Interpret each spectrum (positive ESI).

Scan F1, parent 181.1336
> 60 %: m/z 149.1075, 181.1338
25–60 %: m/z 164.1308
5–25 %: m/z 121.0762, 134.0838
Likely formula C10H16N2O ([M+H]+, ion C10H17N2O+). (p = 0.96). Elutes at 325 s.
Peak assignments: 121.0762 = C7H9N2+ loss of C3H8O; 149.1075 = C9H13N2+ loss of CH4O; 181.1338 = C10H17N2O+ (precursor)

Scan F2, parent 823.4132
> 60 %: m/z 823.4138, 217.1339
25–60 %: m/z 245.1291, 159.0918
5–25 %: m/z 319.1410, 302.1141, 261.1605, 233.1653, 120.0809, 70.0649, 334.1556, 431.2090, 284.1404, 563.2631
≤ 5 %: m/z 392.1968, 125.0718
Likely formula C44H54N8O8 ([M+H]+, ion C44H55N8O8+). Likely class: Polypeptides. (p = 0.99). Elutes at 531 s.
Peak assignments: 70.0649 = C4H8N+; 120.0809 = C8H10N+; 159.0918 = C10H11N2+; 217.1339 = C13H17N2O+; 233.1653 = C14H21N2O+; 823.4138 = C44H55N8O8+ (precursor)

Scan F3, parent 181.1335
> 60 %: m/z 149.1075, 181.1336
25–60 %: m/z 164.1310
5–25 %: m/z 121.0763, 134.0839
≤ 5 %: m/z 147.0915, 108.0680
Likely formula C10H16N2O ([M+H]+, ion C10H17N2O+). (p = 0.96). Elutes at 323 s.
Peak assignments: 121.0763 = C7H9N2+ loss of C3H8O; 147.0915 = C9H11N2+ loss of CH6O; 149.1075 = C9H13N2+ loss of CH4O; 181.1336 = C10H17N2O+ (precursor)

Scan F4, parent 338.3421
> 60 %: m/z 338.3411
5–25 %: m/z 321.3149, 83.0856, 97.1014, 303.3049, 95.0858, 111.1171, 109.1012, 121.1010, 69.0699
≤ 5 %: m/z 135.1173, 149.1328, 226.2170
[M+H]+ of FA 22:1 amide, C22H43NO. (p = 0.96). Elutes at 1069 s.
Peak assignments: 69.0699 = C5H9+; 83.0856 = C6H11+; 95.0858 = C7H11+; 97.1014 = C7H13+; 109.1012 = C8H13+; 111.1171 = C8H15+; 121.1010 = C9H13+; 135.1173 = C10H15+; 149.1328 = C11H17+; 226.2170 = C14H28NO+; 303.3049 = C22H39+ loss of H2O + NH3; 321.3149 = C22H41O+ loss of NH3; 338.3411 = C22H44NO+ (precursor)

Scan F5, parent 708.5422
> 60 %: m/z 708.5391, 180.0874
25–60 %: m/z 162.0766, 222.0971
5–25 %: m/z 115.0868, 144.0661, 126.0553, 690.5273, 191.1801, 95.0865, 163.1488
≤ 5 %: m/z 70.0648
Putatively Bacteriohopanetetrol carbapseudopentose ether (C41H73NO8, [M+H]+): C1(O)(CO)C(O)C(O)C(N)C1OCC(O)C(O)C(O)CCC(C)C1CCC2(C)C1CCC1(C)C2CCC2C3(C)CCCC(C)(C)C3CCC21C Stereochemistry is not determined. Class: Prenol lipids. Elutes at 911 s.
Peak assignments: 70.0648 = C4H8N+; 95.0865 = C7H11+; 126.0553 = C6H8NO2+; 144.0661 = C6H10NO3+; 162.0766 = C6H12NO4+ (piece *C1C(N)C(O)C(O)C1(O)CO); 163.1488 = C12H19+; 180.0874 = C6H14NO5+ (piece *OC1C(N)C(O)C(O)C1(O)CO); 191.1801 = C14H23+; 222.0971 = C8H16NO6+ (piece *C(O)COC1C(N)C(O)C(O)C1(O)CO); 690.5273 = C41H72NO7+ loss of H2O; 708.5391 = C41H74NO8+ (precursor)

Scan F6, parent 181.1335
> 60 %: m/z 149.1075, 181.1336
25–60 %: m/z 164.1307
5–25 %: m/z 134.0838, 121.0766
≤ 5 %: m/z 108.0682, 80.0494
Likely formula C10H16N2O ([M+H]+, ion C10H17N2O+). (p = 0.96). Elutes at 340 s.
Peak assignments: 121.0766 = C7H9N2+ loss of C3H8O; 149.1075 = C9H13N2+ loss of CH4O; 181.1336 = C10H17N2O+ (precursor)

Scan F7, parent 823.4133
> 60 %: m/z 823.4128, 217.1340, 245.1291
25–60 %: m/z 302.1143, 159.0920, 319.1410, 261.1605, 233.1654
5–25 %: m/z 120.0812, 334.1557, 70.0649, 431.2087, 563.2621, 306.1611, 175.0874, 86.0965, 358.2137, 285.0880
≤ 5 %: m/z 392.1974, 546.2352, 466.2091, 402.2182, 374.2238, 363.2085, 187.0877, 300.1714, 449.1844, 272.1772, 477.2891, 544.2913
Likely formula C44H54N8O8 ([M+H]+, ion C44H55N8O8+). Likely class: Polypeptides. (p = 0.99). Elutes at 537 s.
Peak assignments: 70.0649 = C4H8N+; 86.0965 = C5H12N+; 120.0812 = C8H10N+; 159.0920 = C10H11N2+; 175.0874 = C10H11N2O+; 217.1340 = C13H17N2O+; 233.1654 = C14H21N2O+; 306.1611 = C19H20N3O+; 823.4128 = C44H55N8O8+ (precursor)

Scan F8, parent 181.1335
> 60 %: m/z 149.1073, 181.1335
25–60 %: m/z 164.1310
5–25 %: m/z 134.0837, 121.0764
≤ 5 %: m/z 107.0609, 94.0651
Likely formula C10H16N2O ([M+H]+, ion C10H17N2O+). (p = 0.96). Elutes at 337 s.
Peak assignments: 121.0764 = C7H9N2+ loss of C3H8O; 149.1073 = C9H13N2+ loss of CH4O; 181.1335 = C10H17N2O+ (precursor)

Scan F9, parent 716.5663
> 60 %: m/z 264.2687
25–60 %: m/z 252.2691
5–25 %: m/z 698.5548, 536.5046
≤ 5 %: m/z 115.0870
[M+H]+ of HexCer 34:1;O3, C40H77NO9. (p = 0.99). Elutes at 1130 s.
Peak assignments: 252.2691 = C17H34N+; 264.2687 = C18H34N+; 536.5046 = C34H66NO3+; 698.5548 = C40H76NO8+ loss of H2O

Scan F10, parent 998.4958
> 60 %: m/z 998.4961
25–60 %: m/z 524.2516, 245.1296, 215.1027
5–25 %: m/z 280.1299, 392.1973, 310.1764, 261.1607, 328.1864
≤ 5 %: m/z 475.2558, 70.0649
Unassigned. Elutes at 584 s.

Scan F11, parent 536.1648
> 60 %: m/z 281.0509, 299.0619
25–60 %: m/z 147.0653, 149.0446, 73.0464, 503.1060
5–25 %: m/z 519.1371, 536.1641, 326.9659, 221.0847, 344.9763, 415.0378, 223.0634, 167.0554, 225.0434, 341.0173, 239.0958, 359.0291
Unassigned. Elutes at 1244 s.

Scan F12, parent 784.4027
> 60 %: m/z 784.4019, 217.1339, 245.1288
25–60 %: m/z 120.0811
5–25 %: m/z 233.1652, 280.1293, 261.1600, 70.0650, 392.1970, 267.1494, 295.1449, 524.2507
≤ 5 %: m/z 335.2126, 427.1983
Likely formula C42H53N7O8 ([M+H]+, ion C42H54N7O8+). (p = 0.97). Elutes at 531 s.
Peak assignments: 70.0650 = C4H8N+; 120.0811 = C8H10N+; 217.1339 = C13H17N2O+; 233.1652 = C14H21N2O+; 245.1288 = C14H17N2O2+; 261.1600 = C15H21N2O2+; 267.1494 = C17H19N2O+; 335.2126 = C22H27N2O+; 784.4019 = C42H54N7O8+ (precursor)

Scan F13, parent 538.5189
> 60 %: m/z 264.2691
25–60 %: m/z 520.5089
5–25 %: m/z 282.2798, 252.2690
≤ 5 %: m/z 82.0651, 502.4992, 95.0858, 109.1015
Lipid: Cer 18:1;O2/16:0 (C34H67NO3, [M+H]+). Double-bond positions are not determined. Elutes at 1276 s.
Peak assignments: 252.2690 = C17H34N+; 264.2691 = C18H34N+; 282.2798 = C18H36NO+; 520.5089 = C34H66NO2+ loss of H2O

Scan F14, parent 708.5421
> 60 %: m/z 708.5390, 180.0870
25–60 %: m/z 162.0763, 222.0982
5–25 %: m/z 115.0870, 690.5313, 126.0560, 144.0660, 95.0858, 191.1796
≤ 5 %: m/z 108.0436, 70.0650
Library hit: Bacteriohopanetetrol carbapseudopentose ether; C41H73NO8; [M+H]+; C12CCC3C4(C)CCCC(C)(C)C4CCC3(C)C1(C)CCC1C(C(C)CCC(O)C(O)C(O)COC3C(N)C(O)C(O)C3(O)CO)CCC12C. No standard was run, so an isomer is possible. Belongs to Prenol lipids. Elutes at 899 s.
Peak assignments: 70.0650 = C4H8N+; 95.0858 = C7H11+; 126.0560 = C6H8NO2+; 144.0660 = C6H10NO3+; 162.0763 = C6H12NO4+ (piece *C1C(N)C(O)C(O)C1(O)CO); 180.0870 = C6H14NO5+ (piece *OC1C(N)C(O)C(O)C1(O)CO); 191.1796 = C14H23+; 222.0982 = C8H16NO6+ (piece *C(O)COC1C(N)C(O)C(O)C1(O)CO); 690.5313 = C41H72NO7+ loss of H2O; 708.5390 = C41H74NO8+ (precursor)

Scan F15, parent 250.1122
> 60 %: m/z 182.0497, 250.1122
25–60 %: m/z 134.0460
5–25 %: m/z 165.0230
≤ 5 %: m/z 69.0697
Likely formula C11H15N5S ([M+H]+, ion C11H16N5S+). Likely class: Imidazopyrimidines. (p = 0.97). Elutes at 428 s.
Ranked candidates for C11H15N5S [M+H]+: N-(3-methylbut-2-enyl)-2-methylsulfanyl-7H-purin-6-amine, CSc1nc(NCC=C(C)C)c2[nH]cnc2n1 34%; not listed 66%
Peak assignments: 134.0460 = C5H4N5+; 165.0230 = C6H5N4S+ loss of C5H11N; 182.0497 = C6H8N5S+ loss of C5H8; 250.1122 = C11H16N5S+ (precursor)

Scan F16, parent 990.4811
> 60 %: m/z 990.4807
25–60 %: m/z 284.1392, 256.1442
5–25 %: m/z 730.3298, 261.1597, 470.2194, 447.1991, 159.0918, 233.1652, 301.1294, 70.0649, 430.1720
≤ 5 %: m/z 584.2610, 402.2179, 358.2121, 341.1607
Likely formula C51H63N11O10 ([M+H]+, ion C51H64N11O10+). Likely class: Polypeptides. (p = 0.96). Elutes at 498 s.
Peak assignments: 70.0649 = C4H8N+; 159.0918 = C10H11N2+; 233.1652 = C14H21N2O+; 256.1442 = C15H18N3O+; 990.4807 = C51H64N11O10+ (precursor)

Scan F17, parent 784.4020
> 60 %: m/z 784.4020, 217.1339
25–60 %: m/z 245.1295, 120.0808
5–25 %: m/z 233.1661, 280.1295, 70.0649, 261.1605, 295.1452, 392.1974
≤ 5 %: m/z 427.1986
Likely formula C42H53N7O8 ([M+H]+, ion C42H54N7O8+). (p = 0.97). Elutes at 530 s.
Peak assignments: 70.0649 = C4H8N+; 120.0808 = C8H10N+; 217.1339 = C13H17N2O+; 233.1661 = C14H21N2O+; 261.1605 = C15H21N2O2+; 784.4020 = C42H54N7O8+ (precursor)

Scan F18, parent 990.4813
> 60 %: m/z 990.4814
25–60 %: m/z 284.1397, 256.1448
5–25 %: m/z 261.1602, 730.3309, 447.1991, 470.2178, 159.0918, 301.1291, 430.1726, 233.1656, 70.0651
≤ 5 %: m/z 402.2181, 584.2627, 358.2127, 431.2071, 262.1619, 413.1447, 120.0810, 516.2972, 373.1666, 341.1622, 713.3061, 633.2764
Likely formula C51H63N11O10 ([M+H]+, ion C51H64N11O10+). Likely class: Polypeptides. (p = 0.95). Elutes at 499 s.
Peak assignments: 70.0651 = C4H8N+; 120.0810 = C8H10N+; 159.0918 = C10H11N2+; 233.1656 = C14H21N2O+; 261.1602 = C15H21N2O2+; 990.4814 = C51H64N11O10+ (precursor)

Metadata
Source: Burkholderia cenocepacia
Instrument: impact II
Preparation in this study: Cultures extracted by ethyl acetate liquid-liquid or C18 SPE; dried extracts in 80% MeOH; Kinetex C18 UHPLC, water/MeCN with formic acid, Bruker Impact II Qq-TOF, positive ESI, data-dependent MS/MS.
Sample metadata: time: 48 h; strain: K56-2; dose: 30 uM; medium: SCFM2; extract: C18 solid-phase extraction
Data set: Burkholderia trimethoprim SCFM2vsLB
Tags: Burkholderia cenocepacia, artificial CF sputum media, trimethoprim
